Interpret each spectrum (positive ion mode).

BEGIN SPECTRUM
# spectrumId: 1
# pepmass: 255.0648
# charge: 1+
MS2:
m/z 255.0658, relInt 100, id C15H11O4+ precursor
m/z 199.0749, relInt 36, id C13H11O2+ (C2O2 lost)
m/z 181.0647, relInt 13, id C13H9O+ (C2H2O3 lost)
m/z 227.0673, relInt 12
m/z 137.0268, relInt 11
m/z 237.0500, relInt 6
m/z 209.0616, relInt 5
m/z 149.0192, relInt 5
m/z 130.0661, relInt 4
m/z 157.0645, relInt 4, id C11H9O+ (C4H2O3 lost)
m/z 200.0845, relInt 3
m/z 153.0685, relInt 3, id C12H9+
m/z 181.0155, relInt 3
m/z 184.0503, relInt 3
END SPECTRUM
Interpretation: Ion formula C15H11O4+; adduct and structure open. It comes off at 228 s.
Structure candidates for C15H10O4 [M+H]+, most likely first: 0.10 Hispidol, O=C1C(=Cc2ccc(O)cc2)Oc2cc(O)ccc21; 0.04 Daidzein, O=c1c(-c2ccc(O)cc2)coc2cc(O)ccc12; 0.86 other

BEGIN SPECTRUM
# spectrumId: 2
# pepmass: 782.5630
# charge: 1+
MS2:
m/z 184.0724, relInt 100
m/z 146.9809, relInt 39, id C2H5NaO4P+
m/z 599.4901, relInt 16
m/z 782.5569, relInt 13, id C42H82NNaO8P+ precursor
m/z 723.4946, relInt 10, id C39H73NaO8P+ (C3H9N lost)
m/z 226.9529, relInt 10
m/z 600.5015, relInt 8
m/z 577.5131, relInt 8
m/z 200.9528, relInt 7
m/z 600.4682, relInt 6, id C32H68NNaO5P+
m/z 598.5498, relInt 6
m/z 578.5203, relInt 6
m/z 310.9297, relInt 5
m/z 723.5453, relInt 5
END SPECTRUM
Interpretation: Ion formula C42H82NNaO8P+; adduct and structure open. Likely class: Glycerophospholipids. It comes off at 510 s.

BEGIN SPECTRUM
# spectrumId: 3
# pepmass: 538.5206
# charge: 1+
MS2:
m/z 264.2665, relInt 100, id C18H34N+
m/z 265.2696, relInt 19
m/z 282.2745, relInt 16
m/z 252.2672, relInt 9, id C17H34N+
m/z 283.2833, relInt 3
m/z 200.9540, relInt 3
m/z 253.2673, relInt 2
m/z 256.2598, relInt 2
m/z 216.9233, relInt 2
m/z 282.2193, relInt 2
m/z 266.2675, relInt 2
END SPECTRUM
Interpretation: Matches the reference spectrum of Cer 18:1;O2/16:0: C34H67NO3, ion [M+H]+. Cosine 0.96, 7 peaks. It comes off at 564 s.

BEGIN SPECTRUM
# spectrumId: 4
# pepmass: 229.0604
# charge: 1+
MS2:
m/z 201.0661, relInt 100, id C11H9N2O2+ (CO lost)
m/z 155.0607, relInt 85, id C10H7N2+ (C2H2O3 lost)
m/z 183.0550, relInt 70, id C11H7N2O+ (CH2O2 lost)
m/z 156.0457, relInt 60
m/z 185.0666, relInt 26
m/z 229.0614, relInt 18, id C12H9N2O3+ precursor
m/z 167.0596, relInt 17, id C11H7N2+ (CH2O3 lost)
m/z 202.0695, relInt 14
m/z 184.0628, relInt 13, id C11H8N2O+•
m/z 128.0496, relInt 12, id C9H6N+
m/z 146.0615, relInt 11
m/z 155.0269, relInt 10
m/z 157.0512, relInt 10
m/z 183.0176, relInt 8
END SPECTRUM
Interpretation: Ion C12H9N2O3+, likely [M+H]+ of C12H8N2O3; structure open. It comes off at 213 s.
Structure candidates for C12H8N2O3 [M+H]+, most likely first: 0.03 4-oxo-1,5-dihydropyrido[3,2-b]indole-2-carboxylic acid, O=C(O)c1cc(=O)c2[nH]c3ccccc3c2[nH]1; 0.03 5-oxo-2,9-dihydropyrido[3,4-b]indole-3-carboxylic acid, O=C(O)c1cc2c(c[nH]1)[nH]c1cccc(=O)c12; 0.03 8-hydroxy-9H-pyrido[3,4-b]indole-3-carboxylic acid, O=C(O)c1cc2c(cn1)[nH]c1c(O)cccc12; 0.03 6-Hydroxy-beta-carboline-1-carboxylic acid, O=C(O)c1nccc2c1[nH]c1ccc(O)cc12; 0.88 other

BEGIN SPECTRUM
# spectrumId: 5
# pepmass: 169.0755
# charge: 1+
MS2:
m/z 169.0754, relInt 100, id C11H9N2+ precursor
m/z 115.0527, relInt 17, id C9H7+ (C2H2N2 lost)
m/z 116.9628, relInt 6
m/z 96.0832, relInt 4
END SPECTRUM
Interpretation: Ion C11H9N2+, likely [M+H]+ of C11H8N2; structure open. It comes off at 149 s.
Structure candidates for C11H8N2 [M+H]+, most likely first: 0.38 Norharman, c1ccc2c(c1)[nH]c1cnccc12; 0.07 Carboline, c1ccc2c(c1)[nH]c1ncccc12; 0.55 other

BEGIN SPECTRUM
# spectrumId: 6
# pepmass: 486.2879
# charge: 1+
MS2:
m/z 283.2419, relInt 100, id C21H31+
m/z 325.2522, relInt 92, id C23H33O+
m/z 450.2606, relInt 90
m/z 201.1651, relInt 44, id C12H25S+
m/z 307.2409, relInt 32, id C23H31+
m/z 451.2696, relInt 31
m/z 215.1390, relInt 28
m/z 284.2423, relInt 25
m/z 215.1821, relInt 25, id C13H27S+
m/z 326.2556, relInt 22
m/z 126.0213, relInt 21, id C2H8NO3S+
m/z 229.1596, relInt 20, id C13H25OS+
m/z 225.1599, relInt 19
m/z 107.0857, relInt 19, id C8H11+
END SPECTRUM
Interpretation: C25H43NO6S, [M+H]+, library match (level 2). SMILES OC1CCC2(C)C(C1)CC(O)C1C2CCC2(C)C(C(C)CC(=O)NCCS(=O)(=O)O)CCC12. It comes off at 265 s.

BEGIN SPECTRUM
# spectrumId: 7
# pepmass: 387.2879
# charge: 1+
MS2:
m/z 147.1148, relInt 100
m/z 133.1004, relInt 86, id C10H13+
m/z 199.1477, relInt 75, id C15H19+
m/z 107.0845, relInt 70, id C8H11+
m/z 161.1316, relInt 69, id C12H17+
m/z 201.1640, relInt 69, id C15H21+
m/z 215.1768, relInt 59
m/z 229.1957, relInt 59, id C17H25+
m/z 159.1156, relInt 58, id C12H15+
m/z 175.1497, relInt 57
m/z 149.1311, relInt 57, id C11H17+
m/z 387.2831, relInt 55
m/z 145.0999, relInt 47, id C11H13+
m/z 187.1486, relInt 45, id C14H19+
END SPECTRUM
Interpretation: C25H42O5, [M+H-2H2O]+, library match (level 2). SMILES COC(=O)C(O)CC(C)C1CCC2C3CCC4CC(O)CCC4(C)C3CC(O)C12C. It comes off at 316 s.

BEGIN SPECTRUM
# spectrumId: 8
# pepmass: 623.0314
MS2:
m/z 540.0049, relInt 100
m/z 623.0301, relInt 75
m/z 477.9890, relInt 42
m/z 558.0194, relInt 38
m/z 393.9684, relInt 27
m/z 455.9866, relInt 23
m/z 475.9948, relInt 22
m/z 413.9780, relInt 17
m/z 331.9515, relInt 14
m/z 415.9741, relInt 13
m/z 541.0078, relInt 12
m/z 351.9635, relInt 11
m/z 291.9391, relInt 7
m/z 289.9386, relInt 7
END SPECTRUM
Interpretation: No confident match or formula. It comes off at 459 s.

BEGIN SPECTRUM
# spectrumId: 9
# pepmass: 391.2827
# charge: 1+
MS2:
m/z 373.2733, relInt 100, id C24H37O3+ (H2O lost)
m/z 215.1789, relInt 68, id C16H23+
m/z 161.1305, relInt 59
m/z 147.1156, relInt 54, id C11H15+
m/z 135.1164, relInt 49, id C10H15+
m/z 201.1634, relInt 49, id C15H21+
m/z 175.1456, relInt 48
m/z 149.1321, relInt 42, id C11H17+
m/z 121.1007, relInt 39, id C9H13+
m/z 133.1001, relInt 37, id C10H13+
m/z 107.0847, relInt 32, id C8H11+
m/z 119.0842, relInt 31, id C9H11+
m/z 155.0695, relInt 29, id C8H11O3+
m/z 374.2726, relInt 27
END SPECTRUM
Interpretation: Level 2: C24H40O5 | [M+H-H2O]+ | CC(CC(O)C(=O)O)C1CCC2C3C(O)CC4CC(O)CCC4(C)C3CCC12C Regioisomers cannot be ruled out by MS2. Belongs to Lipids and lipid-like molecules > Steroids and steroid derivatives. It comes off at 292 s.

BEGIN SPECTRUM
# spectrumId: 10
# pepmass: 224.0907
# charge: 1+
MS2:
m/z 132.0791, relInt 100, id C9H10N+ (C2H4O4 lost)
m/z 209.1236, relInt 32
m/z 105.0693, relInt 32, id C8H9+
m/z 178.0840, relInt 23
m/z 117.0531, relInt 20, id C5H9O3+
m/z 130.0623, relInt 19
m/z 119.0732, relInt 19, id C8H9N+•
m/z 133.0868, relInt 15
m/z 154.0776, relInt 12
m/z 137.1058, relInt 12
m/z 120.0762, relInt 11
m/z 109.0272, relInt 10, id C6H5O2+
m/z 125.0678, relInt 9
m/z 121.0793, relInt 8
END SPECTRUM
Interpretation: Ion C11H14NO4+, likely [M+H]+ of C11H13NO4; structure open. Likely class: Carboxylic acids and derivatives. It comes off at 32 s.

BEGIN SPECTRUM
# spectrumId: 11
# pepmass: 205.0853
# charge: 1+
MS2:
m/z 149.0231, relInt 100, id C8H5O3+ (C4H8 lost)
m/z 121.0271, relInt 18, id C7H5O2+ (C5H8O lost)
m/z 150.0287, relInt 14
m/z 189.1041, relInt 5
m/z 200.9866, relInt 5
m/z 188.9755, relInt 5
m/z 107.0896, relInt 5
END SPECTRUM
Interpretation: Ion formula C12H13O3+; adduct and structure open. It comes off at 384 s.
Structure candidates for C12H14O4 [M+H-H2O]+, most likely first: 0.41 Monobutyl phthalate, CCCCOC(=O)c1ccccc1C(=O)O; 0.59 other

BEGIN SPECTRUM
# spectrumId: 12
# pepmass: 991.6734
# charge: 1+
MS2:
m/z 496.3354, relInt 100
m/z 184.0730, relInt 31, id C5H15NO4P+
m/z 104.1066, relInt 23, id C5H14NO+
m/z 497.3462, relInt 12
m/z 496.2647, relInt 10
m/z 518.3105, relInt 8
m/z 478.3335, relInt 8
m/z 991.6768, relInt 4, id C48H101N2O14P2+ precursor
m/z 459.2153, relInt 4
m/z 496.2079, relInt 4
m/z 496.1750, relInt 4
m/z 146.9725, relInt 4
m/z 519.3201, relInt 4
m/z 184.0224, relInt 3
END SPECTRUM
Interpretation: Ion formula C48H101N2O14P2+; adduct and structure open. Likely class: Glycerophospholipids. It comes off at 356 s.

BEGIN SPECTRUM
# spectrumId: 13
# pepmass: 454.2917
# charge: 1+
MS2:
m/z 313.2709, relInt 100, id C19H37O3+
m/z 282.2801, relInt 23, id C18H36NO+
m/z 314.2729, relInt 23
m/z 155.0100, relInt 11, id C3H8O5P+
m/z 283.2789, relInt 10
m/z 257.2481, relInt 7, id C16H33O2+
m/z 109.1013, relInt 6, id C8H13+
m/z 239.2383, relInt 5
m/z 173.0162, relInt 5
m/z 313.1709, relInt 3
m/z 239.0819, relInt 3
m/z 216.0579, relInt 3
m/z 142.9420, relInt 3
m/z 240.2513, relInt 3
END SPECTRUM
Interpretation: lysophosphatidylethanolamine; LPE 16:0; C21H44NO7P; [M+H]+. It comes off at 351 s.

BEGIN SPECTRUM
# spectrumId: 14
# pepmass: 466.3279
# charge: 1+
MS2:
m/z 294.3143, relInt 100, id C20H40N+
m/z 312.3288, relInt 26
m/z 295.3162, relInt 20
m/z 155.0060, relInt 9
m/z 313.3233, relInt 8
m/z 448.3152, relInt 6, id C23H47NO5P+ (H2O lost)
m/z 312.2911, relInt 6
m/z 294.2300, relInt 5
m/z 353.8234, relInt 5
m/z 392.2934, relInt 4, id C20H43NO4P+ (C3H6O2 lost)
m/z 194.9358, relInt 4
m/z 352.8652, relInt 4
m/z 174.9662, relInt 4
m/z 203.1093, relInt 4
END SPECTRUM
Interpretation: Ion C23H49NO6P+, likely [M+H]+ of C23H48NO6P; structure open. Likely class: Glycerophospholipids. It comes off at 397 s.
Structure candidates for C23H48NO6P [M+H]+, most likely first: 0.09 CCCCCCCCC=CCCCCCCCCNCCOP(=O)(O)OCC(O)CO (in silico); 0.91 other

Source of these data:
Source given for the study: animalia
Acquired on: maXis
Preparation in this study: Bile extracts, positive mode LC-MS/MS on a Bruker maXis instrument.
Material: bile
Method: positive mode LC-MS/MS, maXis
Data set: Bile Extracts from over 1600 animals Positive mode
